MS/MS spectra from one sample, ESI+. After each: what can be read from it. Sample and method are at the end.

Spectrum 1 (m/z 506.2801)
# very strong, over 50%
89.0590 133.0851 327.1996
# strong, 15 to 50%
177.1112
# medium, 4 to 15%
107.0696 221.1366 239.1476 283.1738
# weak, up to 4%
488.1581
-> Likely formula C20H40O13 ([M+NH4]+, ion C20H44NO13+). Estimated probability 0.96. tR 2.8 min.
Candidates for C20H40O13 [M+NH4]+, with the chance of each: OCCOCCOCCOCCOCCOCCOCCOC1OC(CO)C(O)C(O)C1O (in silico), p=20%; other, p=80%
Peaks: 89.0590: C4H9O2+; 107.0696: C4H11O3+; 133.0851: C6H13O3+; 177.1112: C8H17O4+; 221.1366: C10H21O5+; 239.1476: C10H23O6+; 283.1738: C12H27O7+; 327.1996: C14H31O8+

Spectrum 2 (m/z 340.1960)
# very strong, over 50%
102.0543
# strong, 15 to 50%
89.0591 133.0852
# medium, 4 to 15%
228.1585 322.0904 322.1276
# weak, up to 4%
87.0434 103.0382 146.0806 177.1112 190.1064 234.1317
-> Likely formula C14H29NO8 ([M+H]+, ion C14H30NO8+). Estimated probability 0.96. tR 2.8 min.
Candidates for C14H29NO8 [M+H]+, with the chance of each: NC(=O)COCCOCCOCCOCCOCCOCCO, p=30%; CNC(=O)OCCOCCOCCOCCOCCOCCO, p=18%; NCC(=O)OCCOCCOCCOCCOCCOCCO, p=17%; other, p=35%
Peaks: 89.0591: C4H9O2+; 102.0543: C4H8NO2+; 133.0852: C6H13O3+; 228.1585: C12H22NO3+

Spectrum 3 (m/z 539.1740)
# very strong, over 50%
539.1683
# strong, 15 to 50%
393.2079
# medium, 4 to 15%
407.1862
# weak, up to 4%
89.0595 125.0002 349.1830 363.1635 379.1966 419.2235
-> Unknown. tR 3.2 min.

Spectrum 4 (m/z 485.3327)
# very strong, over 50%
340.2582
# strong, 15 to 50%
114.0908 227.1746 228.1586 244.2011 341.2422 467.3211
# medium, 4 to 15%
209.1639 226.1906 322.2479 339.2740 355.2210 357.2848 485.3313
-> Likely formula C24H44N4O6 ([M+H]+, ion C24H45N4O6+). Estimated probability 0.97. tR 3.8 min.
Candidates for C24H44N4O6 [M+H]+, with the chance of each: NC(=O)CCCCCNC(=O)CCCCCNC(=O)CCCCCNC(=O)CCCCC(=O)O (in silico), p=13%; other, p=87%
Peaks: 114.0908: C6H12NO+; 209.1639: C12H21N2O+; 226.1906: C12H24N3O+; 227.1746: C12H23N2O2+; 228.1586: C12H22NO3+; 244.2011: C12H26N3O2+; 322.2479: C18H32N3O2+; 339.2740: C18H35N4O2+; 340.2582: C18H34N3O3+; 341.2422: C18H33N2O4+; 355.2210: C18H31N2O5+; 357.2848: C18H37N4O3+; 467.3211: C24H43N4O5+ loss of H2O; 485.3313: precursor

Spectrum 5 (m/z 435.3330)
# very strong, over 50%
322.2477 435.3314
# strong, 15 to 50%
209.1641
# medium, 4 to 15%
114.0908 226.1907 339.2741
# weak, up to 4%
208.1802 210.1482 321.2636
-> Best ion formula, uncertain: C24H43N4O3+. Estimated probability 0.57. tR 3.9 min.
Peaks: 114.0908: C6H12NO+; 208.1802: C12H22N3+; 209.1641: C12H21N2O+; 226.1907: C12H24N3O+; 321.2636: C18H33N4O+; 322.2477: C18H32N3O2+; 339.2741: C18H35N4O2+ loss of C6H8O; 435.3314: precursor

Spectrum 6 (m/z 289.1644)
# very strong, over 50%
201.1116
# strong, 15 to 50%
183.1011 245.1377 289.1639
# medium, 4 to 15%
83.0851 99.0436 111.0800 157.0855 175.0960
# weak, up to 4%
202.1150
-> Likely formula C14H24O6 ([M+H]+, ion C14H25O6+). Estimated probability 0.96. tR 4.6 min.
Candidates for C14H24O6 [M+H]+, with the chance of each: O=C1CCCCCCC(=O)OCCOCCOCCO1 (in silico), p=16%; other, p=84%
Peaks: 83.0851: C6H11+; 99.0436: C5H7O2+; 111.0800: C7H11O+; 157.0855: C8H13O3+; 175.0960: C8H15O4+; 183.1011: C10H15O3+; 201.1116: C10H17O4+ loss of C4H8O2; 245.1377: C12H21O5+ loss of C2H4O; 289.1639: precursor

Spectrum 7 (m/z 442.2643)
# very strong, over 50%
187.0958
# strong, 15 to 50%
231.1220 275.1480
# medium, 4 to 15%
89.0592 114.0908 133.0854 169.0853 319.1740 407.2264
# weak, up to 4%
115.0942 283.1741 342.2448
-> Likely formula C19H36O10 ([M+NH4]+, ion C19H40NO10+). Estimated probability 0.95. tR 4.7 min.
Candidates for C19H36O10 [M+NH4]+, with the chance of each: O=C(O)CCCCCC(=O)OCCOCCOCCOCCOCCOCCO (in silico), p=16%; other, p=84%
Peaks: 89.0592: C4H9O2+; 133.0854: C6H13O3+; 169.0853: C9H13O3+; 187.0958: C9H15O4+; 231.1220: C11H19O5+; 407.2264: C19H35O9+ loss of H2O + NH3

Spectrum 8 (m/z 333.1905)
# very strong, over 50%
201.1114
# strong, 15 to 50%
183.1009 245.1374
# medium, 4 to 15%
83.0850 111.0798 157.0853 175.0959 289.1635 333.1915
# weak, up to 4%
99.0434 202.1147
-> Likely formula C16H28O7 ([M+H]+, ion C16H29O7+). Estimated probability 0.79. tR 4.9 min.
Candidates for C16H28O7 [M+H]+, with the chance of each: O=C1CCCCCCC(=O)OCCOCCOCCOCCO1 (in silico), p=19%; other, p=81%
Peaks: 83.0850: C6H11+; 111.0798: C7H11O+; 157.0853: C8H13O3+; 175.0959: C8H15O4+; 183.1009: C10H15O3+; 201.1114: C10H17O4+; 245.1374: C12H21O5+ loss of C4H8O2; 289.1635: C14H25O6+ loss of C2H4O; 333.1915: precursor

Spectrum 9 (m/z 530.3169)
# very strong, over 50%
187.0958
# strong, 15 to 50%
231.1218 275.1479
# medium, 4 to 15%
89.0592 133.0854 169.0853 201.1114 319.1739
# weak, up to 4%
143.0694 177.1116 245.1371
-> Likely formula C23H44O12 ([M+NH4]+, ion C23H48NO12+). Estimated probability 0.97. tR 5.0 min.
Candidates for C23H44O12 [M+NH4]+, with the chance of each: O=C(O)CCCCCC(=O)OCCOCCOCCOCCOCCOCCOCCOCCO (in silico), p=16%; other, p=84%
Peaks: 89.0592: C4H9O2+; 133.0854: C6H13O3+; 169.0853: C9H13O3+; 187.0958: C9H15O4+; 201.1114: C10H17O4+; 231.1218: C11H19O5+; 275.1479: C13H23O6+

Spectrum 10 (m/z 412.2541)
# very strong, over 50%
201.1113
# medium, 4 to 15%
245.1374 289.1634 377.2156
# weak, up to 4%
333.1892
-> Likely formula C18H34O9 ([M+NH4]+, ion C18H38NO9+). Estimated probability 0.93. tR 5.0 min.
Candidates for C18H34O9 [M+NH4]+, with the chance of each: O=C(O)CCCCCCC(=O)OCCOCCOCCOCCOCCO (in silico), p=20%; other, p=80%
Peaks: 201.1113: C10H17O4+; 377.2156: C18H33O8+ loss of H2O + NH3

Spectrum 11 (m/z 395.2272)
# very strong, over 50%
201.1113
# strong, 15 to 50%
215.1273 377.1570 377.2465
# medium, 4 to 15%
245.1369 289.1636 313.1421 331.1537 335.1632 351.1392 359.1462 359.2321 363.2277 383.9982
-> Ion formula C18H35O9+; adduct and structure open. This ion alone may not settle the call. Estimated probability 0.94. tR 5.0 min.
Peaks: 201.1113: C10H17O4+; 215.1273: C11H19O4+; 245.1369: C12H21O5+; 289.1636: C14H25O6+

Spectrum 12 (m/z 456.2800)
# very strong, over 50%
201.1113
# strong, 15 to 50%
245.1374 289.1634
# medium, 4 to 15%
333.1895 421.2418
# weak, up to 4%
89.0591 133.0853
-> Likely formula C20H38O10 ([M+NH4]+, ion C20H42NO10+). Estimated probability 0.99. tR 5.2 min.
Candidates for C20H38O10 [M+NH4]+, with the chance of each: O=C(O)CCCCCCC(=O)OCCOCCOCCOCCOCCOCCO (in silico), p=18%; other, p=82%
Peaks: 201.1113: C10H17O4+; 245.1374: C12H21O5+; 421.2418: C20H37O9+ loss of H2O + NH3

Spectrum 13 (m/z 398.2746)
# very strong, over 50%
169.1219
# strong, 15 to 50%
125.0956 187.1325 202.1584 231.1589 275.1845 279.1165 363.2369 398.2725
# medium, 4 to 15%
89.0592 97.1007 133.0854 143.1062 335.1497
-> Ion formula C18H40NO8+; adduct and structure open. Estimated probability 1.00. tR 5.4 min.
Peaks: 89.0592: C4H9O2+; 97.1007: C7H13+; 125.0956: C8H13O+; 133.0854: C6H13O3+; 143.1062: C8H15O2+; 169.1219: C10H17O2+; 187.1325: C10H19O3+; 202.1584: C14H20N+; 363.2369: C18H35O7+ loss of H2O + NH3; 398.2725: precursor

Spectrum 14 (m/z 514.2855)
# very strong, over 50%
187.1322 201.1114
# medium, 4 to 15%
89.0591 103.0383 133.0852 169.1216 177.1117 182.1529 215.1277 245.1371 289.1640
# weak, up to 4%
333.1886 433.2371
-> Likely formula C22H40O12 ([M+NH4]+, ion C22H44NO12+). Estimated probability 0.92. tR 5.4 min.
Peaks: 89.0591: C4H9O2+; 103.0383: C4H7O3+; 133.0852: C6H13O3+; 169.1216: C10H17O2+; 177.1117: C8H17O4+; 182.1529: C11H20NO+; 187.1322: C10H19O3+; 201.1114: C10H17O4+; 215.1277: C11H19O4+; 245.1371: C12H21O5+; 289.1640: C14H25O6+

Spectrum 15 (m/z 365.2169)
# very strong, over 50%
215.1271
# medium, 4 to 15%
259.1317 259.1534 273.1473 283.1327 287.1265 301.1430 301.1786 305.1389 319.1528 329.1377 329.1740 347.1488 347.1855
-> Likely formula C17H32O8 ([M+H]+, ion C17H33O8+). Estimated probability 0.93. tR 5.5 min.
Candidates for C17H32O8 [M+H]+, with the chance of each: bis[2-(2-hydroxyethoxy)ethyl] nonanedioate, O=C(CCCCCCCC(=O)OCCOCCO)OCCOCCO, p=15%; O=C(O)CCCCCCCC(=O)OCCOCCOCCOCCO (in silico), p=7%; other, p=78%
Peaks: 215.1271: C11H19O4+; 259.1534: C13H23O5+

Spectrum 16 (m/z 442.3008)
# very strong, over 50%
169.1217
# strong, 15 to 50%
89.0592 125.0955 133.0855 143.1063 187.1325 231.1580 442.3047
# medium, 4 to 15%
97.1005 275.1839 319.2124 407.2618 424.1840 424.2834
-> Likely formula C20H40O9 ([M+NH4]+, ion C20H44NO9+). Estimated probability 0.95. tR 5.5 min.
Peaks: 89.0592: C4H9O2+; 97.1005: C7H13+; 125.0955: C8H13O+; 133.0855: C6H13O3+; 143.1063: C8H15O2+; 169.1217: C10H17O2+; 187.1325: C10H19O3+; 231.1580: C12H23O4+; 407.2618: C20H39O8+ loss of H2O + NH3

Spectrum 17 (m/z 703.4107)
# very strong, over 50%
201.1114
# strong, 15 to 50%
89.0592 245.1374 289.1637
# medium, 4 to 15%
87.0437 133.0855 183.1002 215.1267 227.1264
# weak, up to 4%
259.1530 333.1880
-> Ion formula C32H63O16+; adduct and structure open. Estimated probability 0.93. tR 5.8 min.
Peaks: 87.0437: C4H7O2+; 89.0592: C4H9O2+; 133.0855: C6H13O3+; 183.1002: C10H15O3+; 201.1114: C10H17O4+; 215.1267: C11H19O4+; 227.1264: C12H19O4+; 245.1374: C12H21O5+; 289.1637: C14H25O6+

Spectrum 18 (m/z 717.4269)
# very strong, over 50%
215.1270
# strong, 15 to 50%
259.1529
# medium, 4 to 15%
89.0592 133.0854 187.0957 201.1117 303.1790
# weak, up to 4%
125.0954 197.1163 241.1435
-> Ion formula C33H65O16+; adduct and structure open. Estimated probability 0.96. tR 6.2 min.
Peaks: 89.0592: C4H9O2+; 133.0854: C6H13O3+; 187.0957: C9H15O4+; 201.1117: C10H17O4+; 215.1270: C11H19O4+; 259.1529: C13H23O5+; 303.1790: C15H27O6+

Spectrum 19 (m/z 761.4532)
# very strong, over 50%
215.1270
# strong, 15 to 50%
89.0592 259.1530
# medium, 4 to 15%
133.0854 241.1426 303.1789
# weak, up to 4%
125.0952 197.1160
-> Ion formula C35H69O17+; adduct and structure open. Estimated probability 0.94. tR 6.3 min.
Peaks: 89.0592: C4H9O2+; 133.0854: C6H13O3+; 215.1270: C11H19O4+; 241.1426: C13H21O4+; 259.1530: C13H23O5+; 303.1789: C15H27O6+

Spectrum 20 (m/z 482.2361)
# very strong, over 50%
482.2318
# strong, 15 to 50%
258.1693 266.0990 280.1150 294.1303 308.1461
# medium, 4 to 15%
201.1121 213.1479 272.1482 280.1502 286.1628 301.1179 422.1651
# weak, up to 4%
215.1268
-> Unknown. tR 6.6 min.

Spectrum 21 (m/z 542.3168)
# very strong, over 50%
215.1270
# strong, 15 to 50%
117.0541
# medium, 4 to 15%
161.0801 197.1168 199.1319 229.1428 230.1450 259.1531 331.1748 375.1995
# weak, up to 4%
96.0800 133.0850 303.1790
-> Likely formula C24H44O12 ([M+NH4]+, ion C24H48NO12+). Estimated probability 0.97. tR 6.6 min.
Peaks: 117.0541: C5H9O3+; 161.0801: C7H13O4+; 197.1168: C11H17O3+; 199.1319: C11H19O3+; 215.1270: C11H19O4+; 229.1428: C12H21O4+; 259.1531: C13H23O5+

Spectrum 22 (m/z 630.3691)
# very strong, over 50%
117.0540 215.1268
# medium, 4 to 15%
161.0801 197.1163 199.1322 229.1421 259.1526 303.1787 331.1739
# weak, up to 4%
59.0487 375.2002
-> Likely formula C28H52O14 ([M+NH4]+, ion C28H56NO14+). Class: Carboxylic acids and derivatives. Estimated probability 0.98. tR 6.7 min.
Candidates for C28H52O14 [M+NH4]+, with the chance of each: COC(=O)COCCOCCOCCOCCOCCOCCOCCOCCOC(=O)CCCCCCCC(=O)O (in silico), p=13%; other, p=87%
Peaks: 117.0540: C5H9O3+; 161.0801: C7H13O4+; 197.1163: C11H17O3+; 199.1322: C11H19O3+; 215.1268: C11H19O4+; 229.1421: C12H21O4+; 259.1526: C13H23O5+; 303.1787: C15H27O6+; 331.1739: C16H27O7+

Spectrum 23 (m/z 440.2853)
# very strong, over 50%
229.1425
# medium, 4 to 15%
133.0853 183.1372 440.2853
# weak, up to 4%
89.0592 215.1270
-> Likely formula C20H38O9 ([M+NH4]+, ion C20H42NO9+). Estimated probability 0.94. tR 6.9 min.
Candidates for C20H38O9 [M+NH4]+, with the chance of each: O=C(O)CCCCCCCCC(=O)OCCOCCOCCOCCOCCO, p=48%; other, p=52%
Peaks: 133.0853: C6H13O3+; 183.1372: C11H19O2+; 229.1425: C12H21O4+; 440.2853: precursor

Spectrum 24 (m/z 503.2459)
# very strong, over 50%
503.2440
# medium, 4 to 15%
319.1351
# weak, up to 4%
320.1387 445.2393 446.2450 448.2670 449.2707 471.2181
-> Likely formula C22H40O11 ([M+Na]+, ion C22H40NaO11+). Estimated probability 0.94. tR 7.1 min.
Peaks: 319.1351: C12H24NaO8+; 445.2393: C20H38NaO9+ loss of C2H2O2; 471.2181: C21H36NaO10+ loss of CH4O; 503.2440: precursor

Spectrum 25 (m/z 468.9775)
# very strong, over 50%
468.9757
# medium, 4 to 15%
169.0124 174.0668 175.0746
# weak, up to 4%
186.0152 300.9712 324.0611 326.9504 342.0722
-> No confident match or formula. tR 7.1 min.

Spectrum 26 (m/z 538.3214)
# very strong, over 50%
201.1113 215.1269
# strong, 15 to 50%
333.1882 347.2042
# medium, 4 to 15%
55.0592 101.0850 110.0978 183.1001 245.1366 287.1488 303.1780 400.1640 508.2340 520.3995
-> Likely formula C25H44O11 ([M+NH4]+, ion C25H48NO11+). Estimated probability 0.95. tR 7.4 min.
Candidates for C25H44O11 [M+NH4]+, with the chance of each: O=C(O)CCCCCCCC(=O)OCCOCCOCCOCCOC(=O)CCCCCCC(=O)O (in silico), p=15%; other, p=85%
Peaks: 183.1001: C10H15O3+; 201.1113: C10H17O4+; 215.1269: C11H19O4+; 245.1366: C12H21O5+; 303.1780: C15H27O6+; 333.1882: C16H29O7+; 347.2042: C17H31O7+

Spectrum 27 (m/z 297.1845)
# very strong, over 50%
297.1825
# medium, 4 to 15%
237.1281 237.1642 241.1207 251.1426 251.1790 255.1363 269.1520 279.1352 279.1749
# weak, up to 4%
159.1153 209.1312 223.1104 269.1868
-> Ion formula C20H25O2+; adduct and structure open. Estimated probability 0.99. tR 8.0 min.
Peaks: 159.1153: C12H15+; 209.1312: C16H17+ loss of C4H8O2; 223.1104: C16H15O+ loss of C4H10O; 241.1207: C16H17O2+ loss of C4H8; 251.1426: C18H19O+ loss of C2H6O; 251.1790: C19H23+ loss of CH2O2; 255.1363: C17H19O2+ loss of C3H6; 269.1520: C18H21O2+ loss of C2H4; 297.1825: precursor

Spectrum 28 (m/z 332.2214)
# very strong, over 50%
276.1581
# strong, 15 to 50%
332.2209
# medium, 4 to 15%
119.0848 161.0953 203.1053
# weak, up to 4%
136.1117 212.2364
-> Best ion formula, uncertain: C20H30NO3+. Estimated probability 0.71. tR 9.1 min.
Peaks: 119.0848: C9H11+; 161.0953: C11H13O+; 203.1053: C13H15O2+; 276.1581: C16H22NO3+ loss of C4H8; 332.2209: precursor

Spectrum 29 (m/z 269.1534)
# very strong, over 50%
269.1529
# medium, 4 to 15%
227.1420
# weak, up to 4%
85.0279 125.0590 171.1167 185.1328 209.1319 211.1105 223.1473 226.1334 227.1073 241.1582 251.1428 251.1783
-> Ion formula C18H21O2+; adduct and structure open. Estimated probability 0.99. tR 9.6 min.
Peaks: 85.0279: C4H5O2+; 125.0590: C7H9O2+; 171.1167: C13H15+ loss of C5H6O2; 209.1319: C16H17+ loss of C2H4O2; 211.1105: C15H15O+ loss of C3H6O; 223.1473: C17H19+ loss of CH2O2; 226.1334: C16H18O+•; 227.1420: C16H19O+ loss of C2H2O; 241.1582: C17H21O+ loss of CO; 269.1529: precursor

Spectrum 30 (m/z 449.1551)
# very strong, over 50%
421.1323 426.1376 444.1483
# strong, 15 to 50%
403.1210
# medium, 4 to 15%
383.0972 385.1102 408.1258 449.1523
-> No confident match or formula. tR 9.7 min.

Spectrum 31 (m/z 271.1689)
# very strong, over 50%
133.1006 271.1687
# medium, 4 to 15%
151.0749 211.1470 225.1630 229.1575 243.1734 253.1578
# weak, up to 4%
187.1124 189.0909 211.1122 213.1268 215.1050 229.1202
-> Ion formula C18H23O2+; adduct and structure open. Estimated probability 1.00. tR 9.7 min.
Peaks: 133.1006: C10H13+; 151.0749: C9H11O2+; 189.0909: C12H13O2+ loss of C6H10; 211.1470: C16H19+ loss of C2H4O2; 213.1268: C15H17O+ loss of C3H6O; 215.1050: C14H15O2+ loss of C4H8; 225.1630: C17H21+ loss of CH2O2; 229.1202: C15H17O2+ loss of C3H6; 229.1575: C16H21O+ loss of C2H2O; 243.1734: C17H23O+ loss of CO; 253.1578: C18H21O+ loss of H2O; 271.1687: precursor

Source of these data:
Source given for the study: environmental samples
Acquired on: LTQ Orbitrap Elite
Run details: material: seawater or river water, PPL solid-phase extract
Study: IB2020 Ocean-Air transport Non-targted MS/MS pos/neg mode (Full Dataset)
